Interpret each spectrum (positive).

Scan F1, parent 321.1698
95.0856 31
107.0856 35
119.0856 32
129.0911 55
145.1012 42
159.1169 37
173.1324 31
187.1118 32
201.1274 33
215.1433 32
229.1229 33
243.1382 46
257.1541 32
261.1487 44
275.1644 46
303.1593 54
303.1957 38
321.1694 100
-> C18H25O5+; most likely C18H24O5 as [M+H]+. No structure assigned. Estimated probability 0.87. Retention time: 497 s.
Assigned peaks: 321.1694 = precursor; 303.1593 = C18H23O4+ loss of H2O; 275.1644 = C17H23O3+ loss of CH2O2; 261.1487 = C16H21O3+ loss of C2H4O2; 257.1541 = C17H21O2+ loss of CH2O2 + H2O; 243.1382 = C16H19O2+ loss of C2H6O3; 229.1229 = C15H17O2+ loss of C3H8O3; 215.1433 = C15H19O+; 201.1274 = C14H17O+; 187.1118 = C13H15O+; 173.1324 = C13H17+; 159.1169 = C12H15+; 145.1012 = C11H13+; 129.0911 = C7H13O2+; 119.0856 = C9H11+; 107.0856 = C8H11+; 95.0856 = C7H11+

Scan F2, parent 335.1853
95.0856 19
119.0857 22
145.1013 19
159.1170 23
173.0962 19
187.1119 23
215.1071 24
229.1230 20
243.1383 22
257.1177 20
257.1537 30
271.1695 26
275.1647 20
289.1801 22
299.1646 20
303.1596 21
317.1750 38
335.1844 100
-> Composition C19H27O5+; not identified further. Estimated probability 1.00. Retention time: 497 s.
Assigned peaks: 335.1844 = precursor; 317.1750 = C19H25O4+ loss of H2O; 303.1596 = C18H23O4+ loss of CH4O; 299.1646 = C19H23O3+ loss of 2 H2O; 289.1801 = C18H25O3+ loss of CH2O2; 275.1647 = C17H23O3+ loss of C2H4O2; 271.1695 = C18H23O2+ loss of CH2O2 + H2O; 257.1537 = C17H21O2+ loss of C2H6O3; 257.1177 = C16H17O3+ loss of C3H10O2; 243.1383 = C16H19O2+ loss of C3H8O3; 229.1230 = C15H17O2+; 215.1071 = C14H15O2+; 187.1119 = C13H15O+; 173.0962 = C12H13O+; 159.1170 = C12H15+; 145.1013 = C11H13+; 119.0857 = C9H11+; 95.0856 = C7H11+

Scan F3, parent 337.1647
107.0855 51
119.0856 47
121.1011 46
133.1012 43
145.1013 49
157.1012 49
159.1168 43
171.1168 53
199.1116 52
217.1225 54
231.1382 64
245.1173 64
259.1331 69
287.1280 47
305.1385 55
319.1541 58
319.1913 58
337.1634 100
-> C18H25O6+; most likely C18H24O6 as [M+H]+. No structure assigned. Estimated probability 0.86. Retention time: 497 s.
Assigned peaks: 337.1634 = precursor; 319.1541 = C18H23O5+ loss of H2O; 305.1385 = C17H21O5+ loss of CH4O; 287.1280 = C17H19O4+ loss of CH6O2; 259.1331 = C16H19O3+ loss of C2H6O3; 245.1173 = C15H17O3+ loss of C3H8O3; 231.1382 = C15H19O2+; 217.1225 = C14H17O2+; 199.1116 = C14H15O+; 171.1168 = C13H15+; 159.1168 = C12H15+; 157.1012 = C12H13+; 145.1013 = C11H13+; 133.1012 = C10H13+; 121.1011 = C9H13+; 119.0856 = C9H11+; 107.0855 = C8H11+

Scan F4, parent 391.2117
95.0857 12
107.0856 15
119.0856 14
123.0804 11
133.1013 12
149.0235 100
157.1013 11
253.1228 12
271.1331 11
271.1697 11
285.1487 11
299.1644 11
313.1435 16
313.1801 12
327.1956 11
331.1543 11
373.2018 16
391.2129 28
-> Composition C22H31O6+; not identified further. Estimated probability 1.00. Retention time: 498 s.
Assigned peaks: 391.2129 = precursor; 373.2018 = C22H29O5+ loss of H2O; 331.1543 = C19H23O5+ loss of C3H8O; 327.1956 = C21H27O3+ loss of CH2O2 + H2O; 313.1801 = C20H25O3+ loss of C2H6O3; 313.1435 = C19H21O4+ loss of C3H10O2; 299.1644 = C19H23O3+ loss of C3H8O3; 285.1487 = C18H21O3+; 271.1697 = C18H23O2+; 271.1331 = C17H19O3+; 157.1013 = C12H13+; 149.0235 = C8H5O3+; 133.1013 = C10H13+; 123.0804 = C8H11O+; 119.0856 = C9H11+; 107.0856 = C8H11+; 95.0857 = C7H11+

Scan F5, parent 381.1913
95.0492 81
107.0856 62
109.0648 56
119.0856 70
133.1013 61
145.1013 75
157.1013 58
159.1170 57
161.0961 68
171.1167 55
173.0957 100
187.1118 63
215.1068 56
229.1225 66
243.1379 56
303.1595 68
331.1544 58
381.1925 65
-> C20H29O7+; most likely C20H28O7 as [M+H]+. No structure assigned. Estimated probability 0.97. Retention time: 498 s.
Assigned peaks: 381.1925 = precursor; 331.1544 = C19H23O5+ loss of CH6O2; 303.1595 = C18H23O4+ loss of C2H6O3; 243.1379 = C16H19O2+; 229.1225 = C15H17O2+; 215.1068 = C14H15O2+; 187.1118 = C13H15O+; 173.0957 = C12H13O+; 171.1167 = C13H15+; 161.0961 = C11H13O+; 159.1170 = C12H15+; 157.1013 = C12H13+; 145.1013 = C11H13+; 133.1013 = C10H13+; 119.0856 = C9H11+; 109.0648 = C7H9O+; 107.0856 = C8H11+; 95.0492 = C6H7O+

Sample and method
Source given for the study: environmental samples
Mass spectrometer: Q Exactive
Material: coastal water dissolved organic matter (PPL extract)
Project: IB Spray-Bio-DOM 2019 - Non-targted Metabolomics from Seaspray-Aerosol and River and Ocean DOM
